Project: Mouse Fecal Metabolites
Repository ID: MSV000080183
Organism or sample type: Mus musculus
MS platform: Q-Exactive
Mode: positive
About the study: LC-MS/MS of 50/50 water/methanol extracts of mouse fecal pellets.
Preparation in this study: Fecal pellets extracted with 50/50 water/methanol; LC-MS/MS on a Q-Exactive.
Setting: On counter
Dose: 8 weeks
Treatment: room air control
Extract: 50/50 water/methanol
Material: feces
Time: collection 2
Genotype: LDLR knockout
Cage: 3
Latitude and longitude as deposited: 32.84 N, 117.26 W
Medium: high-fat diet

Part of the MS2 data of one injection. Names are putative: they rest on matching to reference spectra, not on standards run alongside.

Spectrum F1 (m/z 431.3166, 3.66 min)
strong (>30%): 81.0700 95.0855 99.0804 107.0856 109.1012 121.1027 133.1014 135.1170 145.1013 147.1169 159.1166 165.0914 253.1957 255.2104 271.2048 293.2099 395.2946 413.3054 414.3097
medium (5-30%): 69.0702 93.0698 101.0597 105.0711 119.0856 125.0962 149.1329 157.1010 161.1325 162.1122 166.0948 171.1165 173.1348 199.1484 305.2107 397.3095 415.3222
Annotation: Ion formula C27H43O4+; adduct and structure open. Likely class: Steroids and steroid derivatives.
Peak assignments: m/z 69.0702 C5H9+; m/z 81.0700 C6H9+; m/z 93.0698 C7H9+; m/z 95.0855 C7H11+; m/z 99.0804 C6H11O+; m/z 101.0597 C5H9O2+; m/z 107.0856 C8H11+; m/z 109.1012 C8H13+; m/z 119.0856 C9H11+; m/z 125.0962 C8H13O+; m/z 133.1014 C10H13+; m/z 135.1170 C10H15+; m/z 145.1013 C11H13+; m/z 147.1169 C11H15+; m/z 149.1329 C11H17+; m/z 157.1010 C12H13+; m/z 159.1166 C12H15+; m/z 161.1325 C12H17+; m/z 165.0914 C10H13O2+; m/z 171.1165 C13H15+; m/z 199.1484 C15H19+; m/z 253.1957 C19H25+; m/z 255.2104 C19H27+; m/z 271.2048 C19H27O+; m/z 293.2099 C18H29O3+; m/z 305.2107 C19H29O3+; m/z 395.2946 C27H39O2+; m/z 413.3054 C27H41O3+

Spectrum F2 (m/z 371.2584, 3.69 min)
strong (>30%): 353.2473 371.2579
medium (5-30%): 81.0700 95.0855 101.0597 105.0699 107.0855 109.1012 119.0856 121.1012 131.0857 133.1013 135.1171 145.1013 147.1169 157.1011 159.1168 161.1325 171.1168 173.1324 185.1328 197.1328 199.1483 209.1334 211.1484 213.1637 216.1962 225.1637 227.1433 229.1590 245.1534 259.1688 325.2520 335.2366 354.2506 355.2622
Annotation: Ion formula C24H35O3+; adduct and structure open. Likely class: Steroids and steroid derivatives. May be an in-source fragment.
Peak assignments: m/z 81.0700 C6H9+; m/z 95.0855 C7H11+; m/z 101.0597 C5H9O2+; m/z 105.0699 C8H9+; m/z 107.0855 C8H11+; m/z 109.1012 C8H13+; m/z 119.0856 C9H11+; m/z 121.1012 C9H13+; m/z 131.0857 C10H11+; m/z 133.1013 C10H13+; m/z 135.1171 C10H15+; m/z 145.1013 C11H13+; m/z 147.1169 C11H15+; m/z 157.1011 C12H13+; m/z 159.1168 C12H15+; m/z 161.1325 C12H17+; m/z 171.1168 C13H15+; m/z 173.1324 C13H17+; m/z 185.1328 C14H17+; m/z 197.1328 C15H17+; m/z 199.1483 C15H19+; m/z 209.1334 C16H17+; m/z 211.1484 C16H19+; m/z 213.1637 C16H21+; m/z 225.1637 C17H21+; m/z 227.1433 C16H19O+; m/z 229.1590 C16H21O+; m/z 245.1534 C16H21O2+; m/z 259.1688 C17H23O2+; m/z 325.2520 C23H33O+; m/z 335.2366 C24H31O+; m/z 353.2473 C24H33O2+; m/z 371.2579 C24H35O3+ (precursor)

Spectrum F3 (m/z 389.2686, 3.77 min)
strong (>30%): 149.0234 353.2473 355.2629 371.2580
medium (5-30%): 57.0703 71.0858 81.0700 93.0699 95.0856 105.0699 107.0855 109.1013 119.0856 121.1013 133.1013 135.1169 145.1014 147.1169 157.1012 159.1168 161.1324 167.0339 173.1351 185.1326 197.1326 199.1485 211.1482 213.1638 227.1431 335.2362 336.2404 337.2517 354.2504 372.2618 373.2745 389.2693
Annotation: Ion formula C24H37O4+; adduct and structure open. Likely class: Steroids and steroid derivatives.
Peak assignments: m/z 57.0703 C4H9+; m/z 71.0858 C5H11+; m/z 81.0700 C6H9+; m/z 93.0699 C7H9+; m/z 95.0856 C7H11+; m/z 105.0699 C8H9+; m/z 107.0855 C8H11+; m/z 109.1013 C8H13+; m/z 119.0856 C9H11+; m/z 121.1013 C9H13+; m/z 133.1013 C10H13+; m/z 135.1169 C10H15+; m/z 145.1014 C11H13+; m/z 147.1169 C11H15+; m/z 149.0234 C8H5O3+; m/z 157.1012 C12H13+; m/z 159.1168 C12H15+; m/z 161.1324 C12H17+; m/z 167.0339 C8H7O4+; m/z 185.1326 C14H17+; m/z 197.1326 C15H17+; m/z 199.1485 C15H19+; m/z 211.1482 C16H19+; m/z 213.1638 C16H21+; m/z 227.1431 C16H19O+; m/z 335.2362 C24H31O+; m/z 353.2473 C24H33O2+; m/z 371.2580 C24H35O3+; m/z 389.2693 C24H37O4+ (precursor)

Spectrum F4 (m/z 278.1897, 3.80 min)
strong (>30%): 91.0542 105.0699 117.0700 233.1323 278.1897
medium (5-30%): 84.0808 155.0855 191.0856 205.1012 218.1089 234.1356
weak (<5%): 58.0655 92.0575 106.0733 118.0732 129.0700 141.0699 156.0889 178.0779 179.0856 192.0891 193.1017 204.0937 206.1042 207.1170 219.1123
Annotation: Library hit: Amitriptyline; C20H23N; [M+H]+; CN(C)CCC=C1c2ccccc2CCc2ccccc21. Compound class: Dibenzocycloheptenes.
Peak assignments: m/z 58.0655 C3H8N+ dimethyliminium; m/z 84.0808 C5H10N+; m/z 91.0542 C7H7+ benzyl/tropylium; m/z 105.0699 C8H9+; m/z 117.0700 C9H9+; m/z 129.0700 C10H9+; m/z 141.0699 C11H9+; m/z 155.0855 C12H11+; m/z 179.0856 C14H11+; m/z 191.0856 C15H11+; m/z 193.1017 C15H13+; m/z 205.1012 C16H13+ (piece *C=C1c2ccccc2CCc2ccccc21); m/z 207.1170 C16H15+ (piece *C=C1c2ccccc2CCc2ccccc21); m/z 218.1089 C17H14+•; m/z 233.1323 C18H17+; m/z 278.1897 C20H24N+ (precursor)

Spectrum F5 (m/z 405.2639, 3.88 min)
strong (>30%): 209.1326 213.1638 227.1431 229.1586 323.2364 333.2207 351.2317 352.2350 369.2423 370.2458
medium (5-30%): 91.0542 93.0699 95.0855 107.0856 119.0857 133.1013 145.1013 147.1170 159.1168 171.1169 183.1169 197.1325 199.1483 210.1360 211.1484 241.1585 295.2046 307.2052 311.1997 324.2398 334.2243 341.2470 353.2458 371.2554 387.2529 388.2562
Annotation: Ion C24H37O5+, likely [M+H]+ of C24H36O5; structure open. Likely class: Steroids and steroid derivatives.
Peak assignments: m/z 91.0542 C7H7+; m/z 93.0699 C7H9+; m/z 95.0855 C7H11+; m/z 107.0856 C8H11+; m/z 119.0857 C9H11+; m/z 133.1013 C10H13+; m/z 145.1013 C11H13+; m/z 147.1170 C11H15+; m/z 159.1168 C12H15+; m/z 171.1169 C13H15+; m/z 183.1169 C14H15+; m/z 197.1325 C15H17+; m/z 199.1483 C15H19+; m/z 209.1326 C16H17+; m/z 211.1484 C16H19+; m/z 213.1638 C16H21+; m/z 227.1431 C16H19O+; m/z 229.1586 C16H21O+; m/z 241.1585 C17H21O+; m/z 295.2046 C21H27O+; m/z 307.2052 C22H27O+; m/z 311.1997 C21H27O2+; m/z 323.2364 C23H31O+; m/z 333.2207 C24H29O+; m/z 341.2470 C23H33O2+; m/z 351.2317 C24H31O2+; m/z 369.2423 C24H33O3+; m/z 387.2529 C24H35O4+
Ranked candidates for C24H36O5 [M+H]+: 7beta-hydroxy-3,12-dioxo-5beta-cholan-24-oate, CC(CCC(=O)O)C1CCC2C3C(O)CC4CC(=O)CCC4(C)C3CC(=O)C12C, p=15%; 3alpha-Hydroxy-11,12-dioxo-5beta-cholan-24-oic Acid, CC(CCC(=O)O)C1CCC2C3CCC4CC(O)CCC4(C)C3C(=O)C(=O)C12C, p=5%; something else, p=80%

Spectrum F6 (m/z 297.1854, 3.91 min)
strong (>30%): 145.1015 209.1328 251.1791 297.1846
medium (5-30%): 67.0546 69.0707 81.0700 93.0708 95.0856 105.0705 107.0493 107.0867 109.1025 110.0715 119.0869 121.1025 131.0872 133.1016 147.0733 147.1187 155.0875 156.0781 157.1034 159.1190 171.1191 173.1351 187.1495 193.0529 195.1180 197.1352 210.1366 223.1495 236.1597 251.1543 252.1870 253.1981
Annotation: Ion formula C20H25O2+; adduct and structure open.
Peak assignments: m/z 67.0546 C5H7+; m/z 69.0707 C5H9+; m/z 81.0700 C6H9+; m/z 93.0708 C7H9+; m/z 95.0856 C7H11+; m/z 105.0705 C8H9+; m/z 107.0493 C7H7O+; m/z 133.1016 C10H13+; m/z 145.1015 C11H13+; m/z 195.1180 C15H15+; m/z 209.1328 C16H17+; m/z 223.1495 C17H19+; m/z 251.1791 C19H23+; m/z 252.1870 C19H24+•; m/z 297.1846 C20H25O2+ (precursor)

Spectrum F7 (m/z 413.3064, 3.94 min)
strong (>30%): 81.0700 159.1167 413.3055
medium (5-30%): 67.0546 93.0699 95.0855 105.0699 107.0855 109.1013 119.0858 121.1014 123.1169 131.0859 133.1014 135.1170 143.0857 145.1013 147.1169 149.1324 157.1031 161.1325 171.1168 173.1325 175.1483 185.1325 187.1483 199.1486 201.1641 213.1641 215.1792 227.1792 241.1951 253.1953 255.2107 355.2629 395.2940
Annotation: Ion formula C27H41O3+; adduct and structure open. Likely class: Steroids and steroid derivatives.
Peak assignments: m/z 67.0546 C5H7+; m/z 81.0700 C6H9+; m/z 93.0699 C7H9+; m/z 95.0855 C7H11+; m/z 105.0699 C8H9+; m/z 107.0855 C8H11+; m/z 109.1013 C8H13+; m/z 119.0858 C9H11+; m/z 121.1014 C9H13+; m/z 123.1169 C9H15+; m/z 131.0859 C10H11+; m/z 133.1014 C10H13+; m/z 135.1170 C10H15+; m/z 143.0857 C11H11+; m/z 145.1013 C11H13+; m/z 147.1169 C11H15+; m/z 149.1324 C11H17+; m/z 159.1167 C12H15+; m/z 161.1325 C12H17+; m/z 171.1168 C13H15+; m/z 173.1325 C13H17+; m/z 175.1483 C13H19+; m/z 185.1325 C14H17+; m/z 187.1483 C14H19+; m/z 199.1486 C15H19+; m/z 201.1641 C15H21+; m/z 213.1641 C16H21+; m/z 215.1792 C16H23+; m/z 227.1792 C17H23+; m/z 241.1951 C18H25+; m/z 253.1953 C19H25+; m/z 255.2107 C19H27+; m/z 355.2629 C24H35O2+; m/z 395.2940 C27H39O2+; m/z 413.3055 C27H41O3+ (precursor)

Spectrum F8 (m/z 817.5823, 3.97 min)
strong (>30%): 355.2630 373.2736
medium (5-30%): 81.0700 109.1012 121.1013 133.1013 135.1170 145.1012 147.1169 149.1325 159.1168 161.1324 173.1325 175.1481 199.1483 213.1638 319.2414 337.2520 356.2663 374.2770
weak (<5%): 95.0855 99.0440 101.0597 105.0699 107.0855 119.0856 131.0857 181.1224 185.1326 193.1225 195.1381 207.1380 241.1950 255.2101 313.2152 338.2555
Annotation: Ion formula C48H81O10+; adduct and structure open. Likely class: Steroids and steroid derivatives.
Peak assignments: m/z 81.0700 C6H9+; m/z 95.0855 C7H11+; m/z 105.0699 C8H9+; m/z 107.0855 C8H11+; m/z 109.1012 C8H13+; m/z 119.0856 C9H11+; m/z 121.1013 C9H13+; m/z 133.1013 C10H13+; m/z 135.1170 C10H15+; m/z 145.1012 C11H13+; m/z 147.1169 C11H15+; m/z 149.1325 C11H17+; m/z 159.1168 C12H15+; m/z 161.1324 C12H17+; m/z 173.1325 C13H17+; m/z 175.1481 C13H19+; m/z 181.1224 C11H17O2+; m/z 185.1326 C14H17+; m/z 193.1225 C12H17O2+; m/z 199.1483 C15H19+; m/z 207.1380 C13H19O2+; m/z 213.1638 C16H21+; m/z 319.2414 C24H31+; m/z 337.2520 C24H33O+; m/z 355.2630 C24H35O2+; m/z 373.2736 C24H37O3+
Ranked candidates for C24H40O5 [2M+H]+: Muricholic acid, CC(CCC(=O)O)C1CCC2C3C(O)C(O)C4CC(O)CCC4(C)C3CCC12C, p=30%; something else, p=70%

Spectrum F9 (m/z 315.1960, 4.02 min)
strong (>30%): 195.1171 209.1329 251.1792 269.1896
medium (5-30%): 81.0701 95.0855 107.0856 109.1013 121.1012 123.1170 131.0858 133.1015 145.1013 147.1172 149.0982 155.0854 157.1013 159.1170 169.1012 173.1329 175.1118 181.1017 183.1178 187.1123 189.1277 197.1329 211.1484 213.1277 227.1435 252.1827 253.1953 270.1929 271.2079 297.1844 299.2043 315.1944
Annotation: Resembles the [M+H-H2O]+ spectrum of 7-hydroxy-1,4a-dimethyl-9-oxo-7-propan-2-yl-2,3,4,4b,5,6,10,10a-octahydrophenanthrene-1-carboxylic acid (CC(C)C1(O)C=C2C(=O)CC3C(C)(C(=O)O)CCCC3(C)C2CC1, m/z 317.2111); the precursor differs by -H2. Ion formula C20H27O3+. The link is tentative.
Peak assignments: m/z 81.0701 C6H9+; m/z 95.0855 C7H11+; m/z 107.0856 C8H11+; m/z 109.1013 C8H13+; m/z 121.1012 C9H13+; m/z 123.1170 C9H15+; m/z 131.0858 C10H11+; m/z 133.1015 C10H13+; m/z 145.1013 C11H13+; m/z 147.1172 C11H15+; m/z 157.1013 C12H13+; m/z 159.1170 C12H15+; m/z 173.1329 C13H17+; m/z 175.1118 C12H15O+; m/z 187.1123 C13H15O+; m/z 189.1277 C13H17O+; m/z 195.1171 C15H15+; m/z 197.1329 C15H17+; m/z 209.1329 C16H17+; m/z 211.1484 C16H19+; m/z 213.1277 C15H17O+; m/z 227.1435 C16H19O+; m/z 251.1792 C19H23+; m/z 253.1953 C19H25+; m/z 269.1896 C19H25O+; m/z 297.1844 C20H25O2+; m/z 315.1944 C20H27O3+ (precursor)

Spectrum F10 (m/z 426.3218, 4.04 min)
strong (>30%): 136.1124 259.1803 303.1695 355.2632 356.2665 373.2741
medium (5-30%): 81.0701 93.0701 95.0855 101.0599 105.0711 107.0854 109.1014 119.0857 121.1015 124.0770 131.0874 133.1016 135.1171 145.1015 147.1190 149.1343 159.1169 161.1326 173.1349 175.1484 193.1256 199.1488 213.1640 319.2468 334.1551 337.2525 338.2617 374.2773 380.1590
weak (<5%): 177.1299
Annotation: Ion formula C24H44NO5+; adduct and structure open. Likely class: Steroids and steroid derivatives.
Peak assignments: m/z 81.0701 C6H9+; m/z 93.0701 C7H9+; m/z 95.0855 C7H11+; m/z 101.0599 C5H9O2+; m/z 107.0854 C8H11+; m/z 109.1014 C8H13+; m/z 119.0857 C9H11+; m/z 121.1015 C9H13+; m/z 133.1016 C10H13+; m/z 135.1171 C10H15+; m/z 145.1015 C11H13+; m/z 159.1169 C12H15+; m/z 161.1326 C12H17+; m/z 175.1484 C13H19+; m/z 199.1488 C15H19+; m/z 213.1640 C16H21+; m/z 319.2468 C17H35O5+; m/z 337.2525 C24H33O+; m/z 355.2632 C24H35O2+; m/z 373.2741 C24H37O3+

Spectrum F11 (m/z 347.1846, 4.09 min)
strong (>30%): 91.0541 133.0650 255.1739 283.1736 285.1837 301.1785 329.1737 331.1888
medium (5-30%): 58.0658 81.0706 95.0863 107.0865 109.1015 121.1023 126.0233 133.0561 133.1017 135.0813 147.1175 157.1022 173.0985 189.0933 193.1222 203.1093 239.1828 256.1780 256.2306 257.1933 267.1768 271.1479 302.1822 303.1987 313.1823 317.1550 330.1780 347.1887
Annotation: Ion C20H27O5+, likely [M+H]+ of C20H26O5; structure open.
Peak assignments: m/z 81.0706 C6H9+; m/z 91.0541 C7H7+; m/z 95.0863 C7H11+; m/z 107.0865 C8H11+; m/z 109.1015 C8H13+; m/z 121.1023 C9H13+; m/z 133.0650 C9H9O+; m/z 133.1017 C10H13+; m/z 135.0813 C9H11O+; m/z 147.1175 C11H15+; m/z 157.1022 C12H13+; m/z 193.1222 C12H17O2+; m/z 255.1739 C18H23O+; m/z 285.1837 C19H25O2+; m/z 301.1785 C19H25O3+; m/z 329.1737 C20H25O4+; m/z 347.1887 C20H27O5+ (precursor)

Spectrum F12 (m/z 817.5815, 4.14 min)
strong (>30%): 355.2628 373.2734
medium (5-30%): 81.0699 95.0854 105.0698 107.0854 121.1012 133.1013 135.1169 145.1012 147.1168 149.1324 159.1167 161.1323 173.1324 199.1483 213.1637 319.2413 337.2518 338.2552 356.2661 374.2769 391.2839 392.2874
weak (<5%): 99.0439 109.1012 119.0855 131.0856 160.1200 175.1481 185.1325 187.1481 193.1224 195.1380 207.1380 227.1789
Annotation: Ion formula C48H81O10+; adduct and structure open. Likely class: Steroids and steroid derivatives.
Peak assignments: m/z 81.0699 C6H9+; m/z 95.0854 C7H11+; m/z 105.0698 C8H9+; m/z 107.0854 C8H11+; m/z 109.1012 C8H13+; m/z 119.0855 C9H11+; m/z 121.1012 C9H13+; m/z 131.0856 C10H11+; m/z 133.1013 C10H13+; m/z 135.1169 C10H15+; m/z 145.1012 C11H13+; m/z 147.1168 C11H15+; m/z 149.1324 C11H17+; m/z 159.1167 C12H15+; m/z 161.1323 C12H17+; m/z 173.1324 C13H17+; m/z 175.1481 C13H19+; m/z 199.1483 C15H19+; m/z 207.1380 C13H19O2+; m/z 213.1637 C16H21+; m/z 319.2413 C24H31+; m/z 337.2518 C24H33O+; m/z 355.2628 C24H35O2+; m/z 373.2734 C24H37O3+; m/z 391.2839 C24H39O4+
Ranked candidates for C24H40O5 [2M+H]+: Muricholic acid, CC(CCC(=O)O)C1CCC2C3C(O)C(O)C4CC(O)CCC4(C)C3CCC12C, p=30%; something else, p=70%

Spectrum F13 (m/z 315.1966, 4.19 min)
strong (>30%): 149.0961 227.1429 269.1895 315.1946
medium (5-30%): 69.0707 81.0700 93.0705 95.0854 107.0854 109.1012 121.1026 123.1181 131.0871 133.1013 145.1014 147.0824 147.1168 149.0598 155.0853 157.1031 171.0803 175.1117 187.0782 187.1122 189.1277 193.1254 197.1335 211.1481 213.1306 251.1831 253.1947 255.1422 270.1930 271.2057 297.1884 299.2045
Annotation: Ion formula C20H27O3+; adduct and structure open.
Peak assignments: m/z 69.0707 C5H9+; m/z 81.0700 C6H9+; m/z 93.0705 C7H9+; m/z 95.0854 C7H11+; m/z 107.0854 C8H11+; m/z 109.1012 C8H13+; m/z 133.1013 C10H13+; m/z 145.1014 C11H13+; m/z 147.1168 C11H15+; m/z 149.0598 C9H9O2+; m/z 149.0961 C10H13O+; m/z 155.0853 C12H11+; m/z 171.0803 C12H11O+; m/z 175.1117 C12H15O+; m/z 187.1122 C13H15O+; m/z 189.1277 C13H17O+; m/z 197.1335 C15H17+; m/z 211.1481 C16H19+; m/z 227.1429 C16H19O+; m/z 253.1947 C19H25+; m/z 269.1895 C19H25O+; m/z 271.2057 C19H27O+; m/z 315.1946 C20H27O3+ (precursor)
Ranked candidates for C20H26O3 [M+H]+: CC(C)c1ccc2c(c1)C(=O)CC1C(C)(C(=O)O)CCCC21C, p=6%; 12-Oxograndiflorenic acid, C=C1CC23CCC4C(C)(C(=O)O)CCCC4(C)C2=CC(=O)C1C3, p=4%; something else, p=90%

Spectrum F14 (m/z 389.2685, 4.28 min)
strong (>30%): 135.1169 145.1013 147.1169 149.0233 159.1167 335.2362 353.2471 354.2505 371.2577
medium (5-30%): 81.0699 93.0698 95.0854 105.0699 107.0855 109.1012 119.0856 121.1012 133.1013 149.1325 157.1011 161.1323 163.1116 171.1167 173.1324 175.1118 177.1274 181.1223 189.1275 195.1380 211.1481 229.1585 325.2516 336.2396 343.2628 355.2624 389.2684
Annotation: Ion formula C24H37O4+; adduct and structure open. Likely class: Steroids and steroid derivatives.
Peak assignments: m/z 81.0699 C6H9+; m/z 93.0698 C7H9+; m/z 95.0854 C7H11+; m/z 105.0699 C8H9+; m/z 107.0855 C8H11+; m/z 109.1012 C8H13+; m/z 119.0856 C9H11+; m/z 121.1012 C9H13+; m/z 133.1013 C10H13+; m/z 135.1169 C10H15+; m/z 145.1013 C11H13+; m/z 147.1169 C11H15+; m/z 149.0233 C8H5O3+; m/z 149.1325 C11H17+; m/z 157.1011 C12H13+; m/z 159.1167 C12H15+; m/z 161.1323 C12H17+; m/z 163.1116 C11H15O+; m/z 171.1167 C13H15+; m/z 173.1324 C13H17+; m/z 175.1118 C12H15O+; m/z 177.1274 C12H17O+; m/z 181.1223 C11H17O2+; m/z 189.1275 C13H17O+; m/z 195.1380 C12H19O2+; m/z 211.1481 C16H19+; m/z 229.1585 C16H21O+; m/z 325.2516 C23H33O+; m/z 335.2362 C24H31O+; m/z 343.2628 C23H35O2+; m/z 353.2471 C24H33O2+; m/z 371.2577 C24H35O3+; m/z 389.2684 C24H37O4+ (precursor)

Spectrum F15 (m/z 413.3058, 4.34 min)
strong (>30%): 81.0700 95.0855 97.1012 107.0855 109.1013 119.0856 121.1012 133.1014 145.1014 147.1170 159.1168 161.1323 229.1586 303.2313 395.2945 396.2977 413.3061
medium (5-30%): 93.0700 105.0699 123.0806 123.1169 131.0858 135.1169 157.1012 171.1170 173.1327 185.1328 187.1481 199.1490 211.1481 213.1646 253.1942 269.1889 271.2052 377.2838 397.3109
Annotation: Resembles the [M+H-H2O]+ spectrum of 9-acetyl-17-hydroxy-10,14-dimethyl-20-oxahexacyclo[11.9.0.0<2,10>.0<4,9>.0<14, 19>.0<19,21>]docosane (CC(=O)C12CCCCC1CC1C3CC4OC45CC(O)CCC5(C)C3CCC12C, m/z 369.2788); the precursor differs by +C2H4O. Ion formula C27H41O3+. The link is tentative.
Peak assignments: m/z 81.0700 C6H9+; m/z 93.0700 C7H9+; m/z 95.0855 C7H11+; m/z 105.0699 C8H9+; m/z 107.0855 C8H11+; m/z 109.1013 C8H13+; m/z 119.0856 C9H11+; m/z 121.1012 C9H13+; m/z 123.0806 C8H11O+; m/z 131.0858 C10H11+; m/z 133.1014 C10H13+; m/z 135.1169 C10H15+; m/z 145.1014 C11H13+; m/z 147.1170 C11H15+; m/z 157.1012 C12H13+; m/z 159.1168 C12H15+; m/z 161.1323 C12H17+; m/z 171.1170 C13H15+; m/z 173.1327 C13H17+; m/z 185.1328 C14H17+; m/z 187.1481 C14H19+; m/z 199.1490 C15H19+; m/z 211.1481 C16H19+; m/z 213.1646 C16H21+; m/z 229.1586 C16H21O+; m/z 269.1889 C19H25O+; m/z 271.2052 C19H27O+; m/z 377.2838 C27H37O+; m/z 395.2945 C27H39O2+; m/z 413.3061 C27H41O3+ (precursor)

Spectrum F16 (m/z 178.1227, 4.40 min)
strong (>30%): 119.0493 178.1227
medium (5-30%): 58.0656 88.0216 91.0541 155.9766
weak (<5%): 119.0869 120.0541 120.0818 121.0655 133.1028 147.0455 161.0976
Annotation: Ion formula C11H16NO+; adduct and structure open.
Peak assignments: m/z 58.0656 C3H8N+; m/z 91.0541 C7H7+; m/z 119.0493 C8H7O+; m/z 178.1227 C11H16NO+ (precursor)
Ranked candidates for C11H16NO [M]+: (3-formylphenyl)methyl-trimethylazanium, C[N+](C)(C)Cc1cccc(C=O)c1, p=28%; (2-formylphenyl)methyl-trimethylazanium, C[N+](C)(C)Cc1ccccc1C=O, p=27%; trimethyl(phenacyl)azanium, C[N+](C)(C)CC(=O)c1ccccc1, p=16%; (4-formylphenyl)methyl-trimethylazanium, C[N+](C)(C)Cc1ccc(C=O)cc1, p=4%; something else, p=25%

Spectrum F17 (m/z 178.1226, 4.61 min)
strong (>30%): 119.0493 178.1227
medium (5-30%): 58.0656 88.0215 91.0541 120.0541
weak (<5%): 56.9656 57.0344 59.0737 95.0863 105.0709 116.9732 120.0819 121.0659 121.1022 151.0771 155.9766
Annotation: Ion formula C11H16NO+; adduct and structure open.
Peak assignments: m/z 57.0344 C3H5O+; m/z 58.0656 C3H8N+; m/z 91.0541 C7H7+; m/z 119.0493 C8H7O+; m/z 178.1227 C11H16NO+ (precursor)
Ranked candidates for C11H16NO [M]+: (3-formylphenyl)methyl-trimethylazanium, C[N+](C)(C)Cc1cccc(C=O)c1, p=28%; (2-formylphenyl)methyl-trimethylazanium, C[N+](C)(C)Cc1ccccc1C=O, p=27%; trimethyl(phenacyl)azanium, C[N+](C)(C)CC(=O)c1ccccc1, p=16%; (4-formylphenyl)methyl-trimethylazanium, C[N+](C)(C)Cc1ccc(C=O)cc1, p=4%; something else, p=25%

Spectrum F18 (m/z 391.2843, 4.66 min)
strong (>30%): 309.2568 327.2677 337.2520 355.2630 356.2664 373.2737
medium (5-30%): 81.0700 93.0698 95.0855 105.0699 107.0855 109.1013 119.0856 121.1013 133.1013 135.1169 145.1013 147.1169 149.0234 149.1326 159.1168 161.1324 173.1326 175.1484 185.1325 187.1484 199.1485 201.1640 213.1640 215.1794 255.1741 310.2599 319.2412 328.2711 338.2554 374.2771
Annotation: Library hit: 12-Ketolithocholic acid; C24H38O4; [M+H]+; CC(CCC(=O)O)C1CCC2C3CCC4CC(O)CCC4(C)C3CC(=O)C12C. Belongs to Lipids and lipid-like molecules > Steroids and steroid derivatives.
Peak assignments: m/z 95.0855 C7H11+; m/z 105.0699 C8H9+; m/z 107.0855 C8H11+; m/z 109.1013 C8H13+; m/z 119.0856 C9H11+; m/z 121.1013 C9H13+; m/z 133.1013 C10H13+; m/z 135.1169 C10H15+; m/z 145.1013 C11H13+; m/z 147.1169 C11H15+; m/z 149.1326 C11H17+; m/z 159.1168 C12H15+; m/z 161.1324 C12H17+; m/z 173.1326 C13H17+; m/z 175.1484 C13H19+; m/z 185.1325 C14H17+; m/z 187.1484 C14H19+; m/z 199.1485 C15H19+; m/z 201.1640 C15H21+; m/z 213.1640 C16H21+; m/z 215.1794 C16H23+; m/z 309.2568 C23H33+; m/z 319.2412 C24H31+; m/z 327.2677 C23H35O+; m/z 337.2520 C24H33O+; m/z 355.2630 C24H35O2+; m/z 373.2737 C24H37O3+
